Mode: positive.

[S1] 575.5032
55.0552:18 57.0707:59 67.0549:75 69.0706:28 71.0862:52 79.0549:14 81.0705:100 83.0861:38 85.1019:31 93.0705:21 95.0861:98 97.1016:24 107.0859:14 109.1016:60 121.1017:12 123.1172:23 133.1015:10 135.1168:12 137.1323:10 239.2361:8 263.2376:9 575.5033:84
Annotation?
C37H67O4+; most likely C37H68O5 as [M+H-H2O]+. No structure assigned. Class: Glycerolipids. Elutes at 376 s.
Peak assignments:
- 55.0552 C4H7+
- 57.0707 C4H9+
- 67.0549 C5H7+
- 69.0706 C5H9+
- 71.0862 C5H11+
- 79.0549 C6H7+
- 81.0705 C6H9+
- 83.0861 C6H11+
- 85.1019 C6H13+
- 93.0705 C7H9+
- 95.0861 C7H11+
- 97.1016 C7H13+
- 107.0859 C8H11+
- 109.1016 C8H13+
- 121.1017 C9H13+
- 123.1172 C9H15+
- 133.1015 C10H13+
- 135.1168 C10H15+
- 137.1323 C10H17+
- 263.2376 C18H31O+
- 575.5033 C37H67O4+ precursor

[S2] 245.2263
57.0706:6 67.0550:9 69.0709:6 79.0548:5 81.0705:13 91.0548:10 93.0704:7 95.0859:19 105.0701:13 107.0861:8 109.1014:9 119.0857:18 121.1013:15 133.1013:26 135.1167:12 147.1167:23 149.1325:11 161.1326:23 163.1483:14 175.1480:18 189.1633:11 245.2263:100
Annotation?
Composition C18H29+; not identified further. Elutes at 389 s.
Peak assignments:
- 57.0706 C4H9+
- 67.0550 C5H7+
- 69.0709 C5H9+
- 79.0548 C6H7+
- 81.0705 C6H9+
- 91.0548 C7H7+
- 93.0704 C7H9+
- 95.0859 C7H11+
- 105.0701 C8H9+
- 107.0861 C8H11+
- 109.1014 C8H13+
- 119.0857 C9H11+
- 121.1013 C9H13+
- 133.1013 C10H13+
- 135.1167 C10H15+
- 147.1167 C11H15+
- 149.1325 C11H17+
- 161.1326 C12H17+
- 163.1483 C12H19+
- 175.1480 C13H19+
- 189.1633 C14H21+
- 245.2263 C18H29+ precursor

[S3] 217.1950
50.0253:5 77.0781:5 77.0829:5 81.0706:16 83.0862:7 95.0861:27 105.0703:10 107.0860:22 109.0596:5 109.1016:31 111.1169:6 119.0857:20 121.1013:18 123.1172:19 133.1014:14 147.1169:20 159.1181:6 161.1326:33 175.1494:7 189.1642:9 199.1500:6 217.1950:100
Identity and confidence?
Composition C16H25+; not identified further. Elutes at 261 s.
Peak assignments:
- 81.0706 C6H9+
- 83.0862 C6H11+
- 95.0861 C7H11+
- 105.0703 C8H9+
- 107.0860 C8H11+
- 109.1016 C8H13+
- 111.1169 C8H15+
- 119.0857 C9H11+
- 121.1013 C9H13+
- 123.1172 C9H15+
- 133.1014 C10H13+
- 147.1169 C11H15+
- 159.1181 C12H15+
- 161.1326 C12H17+
- 189.1642 C14H21+
- 217.1950 C16H25+ precursor

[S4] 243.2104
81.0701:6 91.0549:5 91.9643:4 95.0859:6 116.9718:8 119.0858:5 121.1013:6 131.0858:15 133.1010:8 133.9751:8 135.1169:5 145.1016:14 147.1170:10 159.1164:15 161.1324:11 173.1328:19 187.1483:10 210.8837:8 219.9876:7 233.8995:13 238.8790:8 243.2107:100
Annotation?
Composition C18H27+; not identified further. This ion alone may not settle the call. Elutes at 369 s.
Peak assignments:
- 81.0701 C6H9+
- 91.0549 C7H7+
- 95.0859 C7H11+
- 119.0858 C9H11+
- 121.1013 C9H13+
- 131.0858 C10H11+
- 133.1010 C10H13+
- 135.1169 C10H15+
- 145.1016 C11H13+
- 147.1170 C11H15+
- 159.1164 C12H15+
- 161.1324 C12H17+
- 173.1328 C13H17+
- 187.1483 C14H19+
- 243.2107 C18H27+ precursor

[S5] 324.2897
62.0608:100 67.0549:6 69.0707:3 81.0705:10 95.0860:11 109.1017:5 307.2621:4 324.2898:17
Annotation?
Lipid NAE 18:2 (C20H37NO2, [M+H]+); chains and positions are not fixed. Elutes at 348 s.
Peak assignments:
- 62.0608 C2H8NO+
- 67.0549 C5H7+
- 81.0705 C6H9+
- 95.0860 C7H11+
- 109.1017 C8H13+
- 324.2898 C20H38NO2+ precursor

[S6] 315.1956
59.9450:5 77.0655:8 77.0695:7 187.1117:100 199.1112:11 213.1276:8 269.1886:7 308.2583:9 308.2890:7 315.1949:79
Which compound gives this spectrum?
CC(C)c1ccc2c(c1)C(=O)CC1C(C)(C(=O)O)CCCC21C or a close isomer (C20H26O3, [M+H]+). Class: Prenol lipids. Elutes at 306 s.
Candidates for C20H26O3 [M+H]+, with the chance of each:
- CC(C)c1ccc2c(c1)C(=O)CC1C(C)(C(=O)O)CCCC21C: 29%
- CC(C)c1ccc2c(c1)C(=O)CC1C(C)(OC=O)CCCC21C: 11%
- C=CCOc1ccc2c(c1)C1(C)CCCC(C)(C(=O)O)C1CC2: 5%
- other: 55%
Peak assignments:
- 187.1117 C13H15O+
- 199.1112 C14H15O+
- 213.1276 C15H17O+
- 315.1949 C20H27O3+ precursor

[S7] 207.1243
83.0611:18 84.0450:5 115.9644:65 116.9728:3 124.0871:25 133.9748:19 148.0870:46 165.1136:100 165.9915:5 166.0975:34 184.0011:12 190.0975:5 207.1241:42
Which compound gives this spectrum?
Composition C10H15N4O+; not identified further. Elutes at 314 s.
Peak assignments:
- 83.0611 C4H7N2+
- 84.0450 C4H6NO+
- 124.0871 C6H10N3+
- 148.0870 C8H10N3+
- 165.1136 C8H13N4+
- 166.0975 C8H12N3O+
- 190.0975 C10H12N3O+
- 207.1241 C10H15N4O+ precursor

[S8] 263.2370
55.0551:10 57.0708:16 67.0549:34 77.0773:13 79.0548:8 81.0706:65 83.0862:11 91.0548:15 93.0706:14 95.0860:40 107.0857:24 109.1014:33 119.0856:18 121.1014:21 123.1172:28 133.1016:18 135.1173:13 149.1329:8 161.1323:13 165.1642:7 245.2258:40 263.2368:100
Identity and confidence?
Composition C18H31O+; not identified further. Class: Fatty Acyls. Elutes at 327 s.
Peak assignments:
- 55.0551 C4H7+
- 57.0708 C4H9+
- 67.0549 C5H7+
- 79.0548 C6H7+
- 81.0706 C6H9+
- 83.0862 C6H11+
- 91.0548 C7H7+
- 93.0706 C7H9+
- 95.0860 C7H11+
- 107.0857 C8H11+
- 109.1014 C8H13+
- 119.0856 C9H11+
- 121.1014 C9H13+
- 123.1172 C9H15+
- 133.1016 C10H13+
- 135.1173 C10H15+
- 149.1329 C11H17+
- 161.1323 C12H17+
- 165.1642 C12H21+
- 245.2258 C18H29+
- 263.2368 C18H31O+ precursor

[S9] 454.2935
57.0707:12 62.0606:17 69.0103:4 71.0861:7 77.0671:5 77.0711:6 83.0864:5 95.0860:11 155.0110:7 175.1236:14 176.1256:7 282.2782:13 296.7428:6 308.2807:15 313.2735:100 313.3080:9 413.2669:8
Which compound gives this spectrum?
[M+H]+ of LPE 16:0, C21H44NO7P (rule-based lipid annotation). The spectrum gives chain length, not branching or attachment site. Elutes at 308 s.
Peak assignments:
- 57.0707 C4H9+
- 62.0606 C2H8NO+
- 71.0861 C5H11+
- 83.0864 C6H11+
- 95.0860 C7H11+
- 155.0110 C3H8O5P+
- 313.2735 C19H37O3+
- 413.2669 C19H42O7P+

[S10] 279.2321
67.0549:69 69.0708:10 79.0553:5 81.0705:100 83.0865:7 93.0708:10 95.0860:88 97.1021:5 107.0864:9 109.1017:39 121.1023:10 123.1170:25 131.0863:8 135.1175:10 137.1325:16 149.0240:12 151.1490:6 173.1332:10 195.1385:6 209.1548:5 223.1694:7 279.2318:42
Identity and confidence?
Composition C18H31O2+; not identified further. Class: Fatty Acyls. Elutes at 316 s.
Peak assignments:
- 67.0549 C5H7+
- 69.0708 C5H9+
- 79.0553 C6H7+
- 81.0705 C6H9+
- 83.0865 C6H11+
- 93.0708 C7H9+
- 95.0860 C7H11+
- 97.1021 C7H13+
- 107.0864 C8H11+
- 109.1017 C8H13+
- 121.1023 C9H13+
- 123.1170 C9H15+
- 131.0863 C10H11+
- 135.1175 C10H15+
- 137.1325 C10H17+
- 151.1490 C11H19+
- 195.1385 C12H19O2+
- 209.1548 C13H21O2+
- 223.1694 C14H23O2+
- 279.2318 C18H31O2+ precursor

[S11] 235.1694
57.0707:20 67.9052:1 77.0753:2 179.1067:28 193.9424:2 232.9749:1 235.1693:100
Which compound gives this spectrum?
C15H23O2+; most likely C15H22O2 as [M+H]+. No structure assigned. Elutes at 318 s.
Candidates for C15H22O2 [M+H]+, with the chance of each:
- 3,5-Ditert-butyl-4-hydroxybenzaldehyde, CC(C)(C)c1cc(C=O)cc(C(C)(C)C)c1O: 46%
- 3,5-Di-tert-butylsalicylaldehyde, CC(C)(C)c1cc(C=O)c(O)c(C(C)(C)C)c1: 8%
- other: 46%
Peak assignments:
- 57.0707 C4H9+
- 179.1067 C11H15O2+
- 235.1693 C15H23O2+ precursor

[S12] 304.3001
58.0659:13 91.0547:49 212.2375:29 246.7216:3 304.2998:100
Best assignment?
Benzododecinium, CCCCCCCCCCCC[N+](C)(C)Cc1ccccc1 or a close isomer (C21H38N, [M]+). Class: Benzene and substituted derivatives. Elutes at 312 s.
Candidates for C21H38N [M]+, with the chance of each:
- Benzododecinium, CCCCCCCCCCCC[N+](C)(C)Cc1ccccc1: 97%
- other: 3%
Peak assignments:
- 58.0659 C3H8N+
- 91.0547 C7H7+
- 212.2375 C14H30N+
- 304.2998 C21H38N+ precursor

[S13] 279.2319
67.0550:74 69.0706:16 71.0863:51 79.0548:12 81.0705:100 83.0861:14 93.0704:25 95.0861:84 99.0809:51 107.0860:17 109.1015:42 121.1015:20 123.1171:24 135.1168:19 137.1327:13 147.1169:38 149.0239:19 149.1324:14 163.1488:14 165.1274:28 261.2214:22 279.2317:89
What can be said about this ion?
Composition C18H31O2+; not identified further. Class: Fatty Acyls. Elutes at 341 s.
Peak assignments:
- 67.0550 C5H7+
- 69.0706 C5H9+
- 71.0863 C5H11+
- 79.0548 C6H7+
- 81.0705 C6H9+
- 83.0861 C6H11+
- 93.0704 C7H9+
- 95.0861 C7H11+
- 99.0809 C6H11O+
- 107.0860 C8H11+
- 109.1015 C8H13+
- 121.1015 C9H13+
- 123.1171 C9H15+
- 135.1168 C10H15+
- 137.1327 C10H17+
- 147.1169 C11H15+
- 149.1324 C11H17+
- 163.1488 C12H19+
- 165.1274 C11H17O+
- 261.2214 C18H29O+
- 279.2317 C18H31O2+ precursor

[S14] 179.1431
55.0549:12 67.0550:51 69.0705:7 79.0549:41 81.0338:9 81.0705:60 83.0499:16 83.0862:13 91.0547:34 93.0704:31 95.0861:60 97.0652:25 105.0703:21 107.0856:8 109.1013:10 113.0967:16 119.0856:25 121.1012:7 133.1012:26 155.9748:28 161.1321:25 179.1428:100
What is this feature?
Composition C12H19O+; not identified further. Elutes at 325 s.
Peak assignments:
- 55.0549 C4H7+
- 67.0550 C5H7+
- 69.0705 C5H9+
- 79.0549 C6H7+
- 81.0338 C5H5O+
- 81.0705 C6H9+
- 83.0499 C5H7O+
- 83.0862 C6H11+
- 91.0547 C7H7+
- 93.0704 C7H9+
- 95.0861 C7H11+
- 97.0652 C6H9O+
- 105.0703 C8H9+
- 107.0856 C8H11+
- 109.1013 C8H13+
- 113.0967 C7H13O+
- 119.0856 C9H11+
- 121.1012 C9H13+
- 133.1012 C10H13+
- 161.1321 C12H17+
- 179.1428 C12H19O+ precursor

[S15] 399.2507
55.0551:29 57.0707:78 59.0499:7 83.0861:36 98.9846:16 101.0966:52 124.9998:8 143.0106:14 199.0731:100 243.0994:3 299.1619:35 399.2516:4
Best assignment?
[M+H]+ of C18H39O7P: Tri(butoxyethyl)phosphate, CCCCOCCOP(=O)(OCCOCCCC)OCCOCCCC. Class: Organic phosphoric acids and derivatives. Elutes at 329 s.
Candidates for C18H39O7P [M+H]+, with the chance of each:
- Tri(butoxyethyl)phosphate, CCCCOCCOP(=O)(OCCOCCCC)OCCOCCCC: 97%
- other: 3%
Peak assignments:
- 55.0551 C4H7+
- 57.0707 C4H9+ (piece *CCCC)
- 59.0499 C3H7O+
- 83.0861 C6H11+
- 98.9846 H4O4P+
- 101.0966 C6H13O+ (piece *CCOCCCC)
- 124.9998 C2H6O4P+
- 143.0106 C2H8O5P+
- 199.0731 C6H16O5P+
- 299.1619 C12H28O6P+ (piece *OP(=O)(OCCOCCCC)OCCOCCCC)
- 399.2516 C18H40O7P+ precursor

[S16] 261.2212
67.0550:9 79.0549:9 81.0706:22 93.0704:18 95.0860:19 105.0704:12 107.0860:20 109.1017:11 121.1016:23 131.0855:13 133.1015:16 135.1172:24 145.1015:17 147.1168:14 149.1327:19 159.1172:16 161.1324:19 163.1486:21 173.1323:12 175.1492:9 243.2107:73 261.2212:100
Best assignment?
Composition C18H29O+; not identified further. Elutes at 368 s.
Peak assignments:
- 67.0550 C5H7+
- 79.0549 C6H7+
- 81.0706 C6H9+
- 93.0704 C7H9+
- 95.0860 C7H11+
- 105.0704 C8H9+
- 107.0860 C8H11+
- 109.1017 C8H13+
- 121.1016 C9H13+
- 131.0855 C10H11+
- 133.1015 C10H13+
- 135.1172 C10H15+
- 145.1015 C11H13+
- 147.1168 C11H15+
- 149.1327 C11H17+
- 159.1172 C12H15+
- 161.1324 C12H17+
- 163.1486 C12H19+
- 173.1323 C13H17+
- 175.1492 C13H19+
- 243.2107 C18H27+
- 261.2212 C18H29O+ precursor

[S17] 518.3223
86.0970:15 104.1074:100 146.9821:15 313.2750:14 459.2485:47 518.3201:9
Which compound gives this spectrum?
LPC 16:0, C24H50NO7P, [M+Na]+ (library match). (lysophosphatidylcholine). Elutes at 311 s.
Peak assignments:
- 86.0970 C5H12N+
- 104.1074 C5H14NO+
- 146.9821 C2H5NaO4P+
- 313.2750 C19H37O3+
- 459.2485 C21H41NaO7P+
- 518.3201 C24H50NNaO7P+ precursor

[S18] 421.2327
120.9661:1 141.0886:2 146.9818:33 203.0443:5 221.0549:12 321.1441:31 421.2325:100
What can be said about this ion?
C18H39NaO7P+; most likely C18H39O7P as [M+Na]+. No structure assigned. Class: Organic phosphoric acids and derivatives. Elutes at 329 s.
Candidates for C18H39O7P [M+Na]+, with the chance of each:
- Tri(butoxyethyl)phosphate, CCCCOCCOP(=O)(OCCOCCCC)OCCOCCCC: 17%
- other: 83%
Peak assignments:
- 141.0886 C6H14NaO2+
- 146.9818 C2H5NaO4P+
- 203.0443 C6H13NaO4P+
- 221.0549 C6H15NaO5P+
- 321.1441 C12H27NaO6P+
- 421.2325 C18H39NaO7P+ precursor

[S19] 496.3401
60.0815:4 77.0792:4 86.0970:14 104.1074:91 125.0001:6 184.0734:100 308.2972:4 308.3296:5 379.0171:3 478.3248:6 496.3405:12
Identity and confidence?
Level 3: LPC 16:0 | C24H50NO7P | [M+H]+. Elutes at 321 s.
Peak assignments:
- 60.0815 C3H10N+
- 86.0970 C5H12N+
- 104.1074 C5H14NO+
- 125.0001 C2H6O4P+
- 184.0734 C5H15NO4P+
- 496.3405 C24H51NO7P+ precursor

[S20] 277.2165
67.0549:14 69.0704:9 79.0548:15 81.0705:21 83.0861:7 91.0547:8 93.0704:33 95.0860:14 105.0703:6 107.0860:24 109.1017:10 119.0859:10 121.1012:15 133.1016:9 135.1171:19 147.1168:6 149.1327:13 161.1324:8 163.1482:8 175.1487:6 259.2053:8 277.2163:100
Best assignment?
Composition C18H29O2+; not identified further. Elutes at 285 s.
Peak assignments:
- 67.0549 C5H7+
- 69.0704 C5H9+
- 79.0548 C6H7+
- 81.0705 C6H9+
- 83.0861 C6H11+
- 91.0547 C7H7+
- 93.0704 C7H9+
- 95.0860 C7H11+
- 105.0703 C8H9+
- 107.0860 C8H11+
- 109.1017 C8H13+
- 119.0859 C9H11+
- 121.1012 C9H13+
- 133.1016 C10H13+
- 135.1171 C10H15+
- 147.1168 C11H15+
- 149.1327 C11H17+
- 161.1324 C12H17+
- 163.1482 C12H19+
- 175.1487 C13H19+
- 259.2053 C18H27O+
- 277.2163 C18H29O2+ precursor

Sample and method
Study organism: Homo sapiens
Instrument: Q Exactive
Sample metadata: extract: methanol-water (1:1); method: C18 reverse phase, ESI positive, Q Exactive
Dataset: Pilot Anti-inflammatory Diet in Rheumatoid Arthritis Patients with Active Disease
Tags: rheumatoid arthritis, diet
